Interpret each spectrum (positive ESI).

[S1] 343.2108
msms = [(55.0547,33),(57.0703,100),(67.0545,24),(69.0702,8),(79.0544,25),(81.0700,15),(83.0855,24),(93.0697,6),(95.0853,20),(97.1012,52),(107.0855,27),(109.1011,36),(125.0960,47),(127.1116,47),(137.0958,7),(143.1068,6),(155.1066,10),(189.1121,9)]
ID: Main product ions: 97.1012 C7H13+, 57.0703 C4H9+. The ion is C18H31O6+. Retention 5.8 min.

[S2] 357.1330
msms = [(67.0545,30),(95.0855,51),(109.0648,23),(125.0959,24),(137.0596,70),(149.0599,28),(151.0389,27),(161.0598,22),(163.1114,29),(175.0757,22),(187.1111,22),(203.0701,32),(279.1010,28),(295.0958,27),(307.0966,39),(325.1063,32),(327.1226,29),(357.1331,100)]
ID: Peaks explained: 137.0596 C8H9O2+, 95.0855 C7H11+. The ion is C20H21O6+. Retention 4.3 min.

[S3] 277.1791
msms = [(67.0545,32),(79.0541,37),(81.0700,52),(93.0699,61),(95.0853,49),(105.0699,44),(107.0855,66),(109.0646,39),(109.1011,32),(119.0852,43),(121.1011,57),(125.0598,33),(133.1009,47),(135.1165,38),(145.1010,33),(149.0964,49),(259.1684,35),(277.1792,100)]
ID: Assigned ions: 121.1011 C9H13+, 107.0855 C8H11+, 93.0699 C7H9+, 81.0700 C6H9+. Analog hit: 2-Methyl-6-methylidene-9-propan-2-yl-11-oxatricyclo[6.2.1.01,5]undecan-8-ol | C=C1CC2(O)OC3(CC2C(C)C)C(C)CCC13 | [M+H-H2O]+ | delta +58.0055 | +C2H2O2. Ion formula C17H25O3+. The formula is firmer than the structure. Retention 4.1 min.

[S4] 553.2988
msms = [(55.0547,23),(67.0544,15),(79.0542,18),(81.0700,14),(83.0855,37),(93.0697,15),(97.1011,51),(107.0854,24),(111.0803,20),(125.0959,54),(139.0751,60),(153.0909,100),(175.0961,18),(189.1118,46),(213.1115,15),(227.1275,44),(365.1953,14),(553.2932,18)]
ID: Tentative composition C29H45O10+. This ion alone may not settle the call. Retention 5.4 min.

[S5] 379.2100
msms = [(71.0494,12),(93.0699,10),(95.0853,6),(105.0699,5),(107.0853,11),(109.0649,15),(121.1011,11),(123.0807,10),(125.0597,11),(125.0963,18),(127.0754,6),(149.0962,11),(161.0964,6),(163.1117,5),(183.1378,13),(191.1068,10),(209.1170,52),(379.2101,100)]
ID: Main product ions: 209.1170 C12H17O3+, 183.1378 C11H19O2+, 125.0963 C8H13O+, 109.0649 C7H9O+, 107.0853 C8H11+, 71.0494 C4H7O+. Formula C21H30O6 ([M+H]+), rings plus double bonds: 7. No structure assigned. Retention 3.6 min.

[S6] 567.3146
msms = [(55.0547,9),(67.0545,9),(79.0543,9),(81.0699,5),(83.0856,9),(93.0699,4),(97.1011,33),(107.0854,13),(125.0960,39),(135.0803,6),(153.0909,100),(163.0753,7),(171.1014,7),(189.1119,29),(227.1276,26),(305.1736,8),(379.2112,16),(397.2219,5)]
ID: Tentative composition C30H47O10+. This ion alone may not settle the call. Retention 5.6 min.

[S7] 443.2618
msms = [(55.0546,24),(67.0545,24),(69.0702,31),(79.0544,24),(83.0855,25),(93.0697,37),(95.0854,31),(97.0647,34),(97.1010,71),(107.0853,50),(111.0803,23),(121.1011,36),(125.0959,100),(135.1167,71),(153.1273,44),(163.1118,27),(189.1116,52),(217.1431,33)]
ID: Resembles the [M+H]+ spectrum of Sterebin A (CC(=O)C=CC1C(C)(O)C(O)C(O)C2C(C)(C)CCCC21C, m/z 311.2217); the precursor differs by +C5H8O4. That gives C23H38O8 ([M+H]+). The link is tentative. Retention 5.1 min.

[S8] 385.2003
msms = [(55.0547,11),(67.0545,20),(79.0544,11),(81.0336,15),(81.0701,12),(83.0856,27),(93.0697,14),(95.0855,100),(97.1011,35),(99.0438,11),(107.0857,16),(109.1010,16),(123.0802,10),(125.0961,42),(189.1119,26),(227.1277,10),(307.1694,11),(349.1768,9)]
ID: Tentative composition C23H29O5+. Retention 4.6 min.

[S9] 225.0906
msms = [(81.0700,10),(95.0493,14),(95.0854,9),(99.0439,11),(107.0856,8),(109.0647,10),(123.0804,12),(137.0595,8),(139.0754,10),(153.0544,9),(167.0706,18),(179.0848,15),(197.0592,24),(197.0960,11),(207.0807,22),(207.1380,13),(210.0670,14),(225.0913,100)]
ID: Main product ions: 207.0807 C15H11O+, 197.0592 C13H9O2+. The ion is C15H13O2+. Retention 4.0 min.

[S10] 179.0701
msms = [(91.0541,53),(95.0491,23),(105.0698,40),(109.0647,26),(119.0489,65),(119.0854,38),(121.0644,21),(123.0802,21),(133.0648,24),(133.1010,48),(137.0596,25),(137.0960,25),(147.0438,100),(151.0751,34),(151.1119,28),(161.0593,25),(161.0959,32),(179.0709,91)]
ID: Peaks explained: 151.0751 C9H11O2+, 147.0438 C9H7O2+, 119.0489 C8H7O+, 109.0647 C7H9O+, 105.0698 C8H9+, 91.0541 C7H7+. The ion is C10H11O3+. Retention 4.3 min.

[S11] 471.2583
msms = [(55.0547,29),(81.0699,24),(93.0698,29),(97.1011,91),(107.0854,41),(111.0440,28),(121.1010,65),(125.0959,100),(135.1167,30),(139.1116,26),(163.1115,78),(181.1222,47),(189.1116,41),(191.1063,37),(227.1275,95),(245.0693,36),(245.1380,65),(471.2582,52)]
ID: Tentative composition C24H39O9+. Retention 4.6 min.

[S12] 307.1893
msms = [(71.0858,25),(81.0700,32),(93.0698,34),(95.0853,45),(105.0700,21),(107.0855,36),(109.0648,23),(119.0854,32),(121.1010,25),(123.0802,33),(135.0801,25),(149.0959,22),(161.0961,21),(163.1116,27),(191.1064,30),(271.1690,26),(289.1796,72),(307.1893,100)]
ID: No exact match. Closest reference: FA 18:2;O3 ([M+H-2H2O]+ 293.2111), shifted by +13.9793 (+O -H2). Ion formula C18H27O4+. Treat the relationship as a lead only. Retention 4.9 min.

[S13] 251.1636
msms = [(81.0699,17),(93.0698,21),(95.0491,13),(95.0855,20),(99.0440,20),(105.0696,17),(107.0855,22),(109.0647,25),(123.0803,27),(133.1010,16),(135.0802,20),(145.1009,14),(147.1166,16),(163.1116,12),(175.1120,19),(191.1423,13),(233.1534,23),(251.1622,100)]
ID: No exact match. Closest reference: 1-methyl-4-(6-methylhept-5-en-2-yl)-2,3-dioxabicyclo[2.2.2]oct-5-ene, CC(C)=CCCC(C)C12C=CC(C)(CC1)OO2 ([M+H]+ 237.1849), shifted by +13.9793 (+O -H2). So [M+H]+ of C15H22O3. Treat the relationship as a lead only. Retention 4.1 min.

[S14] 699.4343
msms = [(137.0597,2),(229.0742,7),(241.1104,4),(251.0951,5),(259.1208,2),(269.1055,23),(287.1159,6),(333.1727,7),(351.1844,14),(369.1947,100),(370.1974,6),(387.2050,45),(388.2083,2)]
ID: No annotation. Retention 4.4 min.

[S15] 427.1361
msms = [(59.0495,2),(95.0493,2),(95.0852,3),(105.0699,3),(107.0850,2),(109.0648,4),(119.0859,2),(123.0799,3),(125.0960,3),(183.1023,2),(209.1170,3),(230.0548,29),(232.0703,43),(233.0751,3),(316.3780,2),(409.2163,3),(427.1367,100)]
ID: Fragment formulas: 209.1170 C12H17O3+, 125.0960 C8H13O+, 123.0799 C8H11O+, 109.0648 C7H9O+, 105.0699 C8H9+, 95.0852 C7H11+. C21H24NaO8+; most likely C21H24O8 as [M+Na]+. No structure assigned. Retention 3.6 min.
Possible structures for C21H24O8 [M+Na]+ (probability): armaosigenin, COc1cc(C(O)C(CO)Oc2c(OC)cc(C=CC=O)cc2OC)ccc1O: 6% | COC(=O)C=Cc1ccc(OC(CO)C(O)c2ccc(O)c(OC)c2)c(OC)c1: 4% | something else: 90%

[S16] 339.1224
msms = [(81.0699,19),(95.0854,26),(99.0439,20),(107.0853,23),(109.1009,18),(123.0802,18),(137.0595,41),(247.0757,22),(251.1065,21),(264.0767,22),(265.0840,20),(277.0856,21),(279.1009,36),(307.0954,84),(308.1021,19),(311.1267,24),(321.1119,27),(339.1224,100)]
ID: The ion is C20H19O5+. Retention 4.4 min.

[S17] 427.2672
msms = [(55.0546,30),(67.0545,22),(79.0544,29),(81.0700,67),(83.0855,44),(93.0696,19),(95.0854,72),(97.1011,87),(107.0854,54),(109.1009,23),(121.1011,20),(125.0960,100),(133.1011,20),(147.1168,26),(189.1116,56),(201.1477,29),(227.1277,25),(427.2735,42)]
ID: C23H39O7+; most likely C23H38O7 as [M+H]+. No structure assigned. Retention 5.4 min.

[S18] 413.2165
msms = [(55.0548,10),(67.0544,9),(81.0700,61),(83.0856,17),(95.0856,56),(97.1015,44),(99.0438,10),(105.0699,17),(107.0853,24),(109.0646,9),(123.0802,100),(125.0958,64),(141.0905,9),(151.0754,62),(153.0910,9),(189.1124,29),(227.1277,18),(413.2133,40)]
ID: Tentative composition C21H33O8+. This ion alone may not settle the call. Retention 4.0 min.

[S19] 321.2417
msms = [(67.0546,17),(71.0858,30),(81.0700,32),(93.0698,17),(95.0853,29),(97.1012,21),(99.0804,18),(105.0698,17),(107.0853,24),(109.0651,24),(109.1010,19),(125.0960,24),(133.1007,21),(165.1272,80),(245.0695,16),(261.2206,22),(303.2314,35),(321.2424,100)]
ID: Assigned ions: 303.2314 C20H31O2+, 165.1272 C11H17O+. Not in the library, but it fragments like FA 18:3;O offset by +26.0157 = +C2H2. Likely C20H32O3, observed as [M+H]+. The scaffold is a hypothesis. Retention 5.6 min.

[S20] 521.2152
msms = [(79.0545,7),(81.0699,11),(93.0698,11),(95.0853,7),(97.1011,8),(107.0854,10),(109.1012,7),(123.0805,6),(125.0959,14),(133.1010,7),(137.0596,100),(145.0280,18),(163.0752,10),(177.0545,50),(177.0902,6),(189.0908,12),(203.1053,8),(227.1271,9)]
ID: Fragments: 177.0545 C10H9O3+, 137.0596 C8H9O2+. The ion is C30H33O8+. Retention 5.6 min.

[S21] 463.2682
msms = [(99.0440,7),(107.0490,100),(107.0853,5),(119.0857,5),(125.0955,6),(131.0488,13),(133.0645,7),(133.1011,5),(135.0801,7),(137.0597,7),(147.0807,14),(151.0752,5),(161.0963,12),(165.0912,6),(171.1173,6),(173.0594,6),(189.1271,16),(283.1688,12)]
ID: The ion is C26H39O7+. Retention 3.8 min.

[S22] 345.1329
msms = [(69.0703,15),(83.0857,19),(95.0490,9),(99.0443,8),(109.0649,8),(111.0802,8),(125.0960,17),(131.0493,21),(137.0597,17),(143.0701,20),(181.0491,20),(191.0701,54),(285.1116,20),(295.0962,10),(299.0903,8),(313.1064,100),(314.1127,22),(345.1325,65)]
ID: The ion is C19H21O6+. Retention 3.6 min.

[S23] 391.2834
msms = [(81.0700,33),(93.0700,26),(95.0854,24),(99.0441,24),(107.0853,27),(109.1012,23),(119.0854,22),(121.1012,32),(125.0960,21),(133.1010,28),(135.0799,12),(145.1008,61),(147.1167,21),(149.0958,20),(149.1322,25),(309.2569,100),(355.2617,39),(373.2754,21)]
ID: The ion is C24H39O4+. Class: Steroids and steroid derivatives. Retention 5.4 min.

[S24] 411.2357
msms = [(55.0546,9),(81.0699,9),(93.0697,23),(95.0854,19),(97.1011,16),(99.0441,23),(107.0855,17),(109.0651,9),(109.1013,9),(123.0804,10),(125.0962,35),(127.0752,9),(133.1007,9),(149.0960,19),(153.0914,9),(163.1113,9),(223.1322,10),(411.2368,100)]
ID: The ion is C22H35O7+. This ion alone may not settle the call. Retention 4.5 min.

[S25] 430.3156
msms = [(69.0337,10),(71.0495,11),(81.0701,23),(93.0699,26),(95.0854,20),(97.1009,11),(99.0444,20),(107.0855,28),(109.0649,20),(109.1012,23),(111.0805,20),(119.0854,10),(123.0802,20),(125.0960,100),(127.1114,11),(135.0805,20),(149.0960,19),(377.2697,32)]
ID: C23H44NO6+; most likely C23H40O6 as [M+NH4]+. No structure assigned. Retention 4.9 min.

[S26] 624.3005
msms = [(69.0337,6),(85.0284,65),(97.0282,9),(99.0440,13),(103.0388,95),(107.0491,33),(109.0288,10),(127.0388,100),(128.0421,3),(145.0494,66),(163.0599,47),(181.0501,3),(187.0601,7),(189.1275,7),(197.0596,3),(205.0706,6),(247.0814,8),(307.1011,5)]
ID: C31H46NO12+; most likely C31H42O12 as [M+NH4]+. No structure assigned. Class: Saccharolipids. Retention 4.1 min.
Possible structures for C31H42O12 [M+NH4]+ (probability): CC(O)(CC(=O)O)CC(=O)OCC1OC(OC(CCCCc2ccc(O)cc2)CCc2ccc(O)cc2)C(O)C(O)C1O (in silico): 15% | something else: 85%

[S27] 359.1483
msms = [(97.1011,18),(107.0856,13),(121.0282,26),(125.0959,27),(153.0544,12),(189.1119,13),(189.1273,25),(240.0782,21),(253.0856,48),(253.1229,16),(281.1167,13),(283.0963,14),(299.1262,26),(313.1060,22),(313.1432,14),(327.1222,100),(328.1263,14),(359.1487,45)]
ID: The ion is C20H23O6+. Retention 3.8 min.

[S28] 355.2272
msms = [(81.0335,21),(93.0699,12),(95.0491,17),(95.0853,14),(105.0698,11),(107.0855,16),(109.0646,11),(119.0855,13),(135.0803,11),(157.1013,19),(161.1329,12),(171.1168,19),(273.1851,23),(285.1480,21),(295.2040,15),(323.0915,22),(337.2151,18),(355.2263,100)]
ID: Peaks explained: 285.1480 C18H21O3+, 273.1851 C18H25O2+, 157.1013 C12H13+, 81.0335 C5H5O+. The ion is C23H31O3+. Retention 4.6 min.

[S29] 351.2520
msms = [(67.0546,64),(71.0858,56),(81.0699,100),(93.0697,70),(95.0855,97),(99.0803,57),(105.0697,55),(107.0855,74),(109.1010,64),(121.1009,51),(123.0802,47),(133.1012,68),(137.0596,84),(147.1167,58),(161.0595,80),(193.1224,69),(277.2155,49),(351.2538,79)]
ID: Level 3: related to FA 18:3;O, with +C3H4O (+56.0262 Da). So [M+H]+ of C21H34O4. Treat the relationship as a lead only. Retention 5.4 min.

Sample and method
Species: Homo sapiens
MS platform: Q Exactive
Preparation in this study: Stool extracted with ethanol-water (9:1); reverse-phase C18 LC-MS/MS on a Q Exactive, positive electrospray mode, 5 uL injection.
Treatment: baseline (normal sleep)
Extract: ethanol-water (9:1)
Method: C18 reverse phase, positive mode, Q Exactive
Time: visit 1
Material: stool
Dataset: ONR Primary - Stool
Keywords: metabolomics, GNPS, Humans, Sleep
